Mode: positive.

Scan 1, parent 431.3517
strong (>30%): 431.3503 [C28H47O3+ (precursor)] 413.3405 [C28H45O2+] 287.2000 [C19H27O2+] 175.1104
medium (5-30%): 191.1066 [C12H15O2+] 133.1012 123.1175 [C9H15+] 161.1323 [C12H17+] 105.0695 [C8H9+] 414.3450 145.0997 395.3298 [C28H43O+] 201.1254 95.0860 [C7H11+]
Ion formula C28H47O3+; adduct and structure open. RT = 6.4 min

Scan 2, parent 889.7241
strong (>30%): 445.3669 [C29H49O3+] 427.3565 [C29H47O2+]
medium (5-30%): 446.3702 455.2770 [C28H39O5+] 428.3596 287.2010 [C19H27O2+] 443.3500 [C29H47O3+] 191.1055 [C12H15O2+] 409.3445 [C29H45O+] 444.3545 285.1841 [C19H25O2+] 456.2752
weak (<5%): 385.3427 447.3718
Ion formula C58H97O6+; adduct and structure open. Likely class: Steroids and steroid derivatives. RT = 6.6 min

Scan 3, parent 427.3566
strong (>30%): 427.3546 [C29H47O2+ (precursor)] 175.1119 [C12H15O+] 149.1313 161.1300 107.0858 [C8H11+] 133.1014 173.0963 [C12H13O+] 199.1445 109.1011 [C8H13+]
medium (5-30%): 135.1164 [C10H15+] 145.1026 191.1078 269.1917 163.1477 [C12H19+]
Ion formula C29H47O2+; adduct and structure open. Likely class: Steroids and steroid derivatives. Possibly an in-source product of scan 2. RT = 6.6 min

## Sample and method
Species: Atta texana
Acquired on: maXis
Extract: dichloromethane-methanol (2:1)
Material: fungus garden
Method: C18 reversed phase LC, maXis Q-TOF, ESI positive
Setting: fungus garden layer A
Dataset: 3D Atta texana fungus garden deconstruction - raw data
Tags: Atta texana, Fungus-growing Atta texana
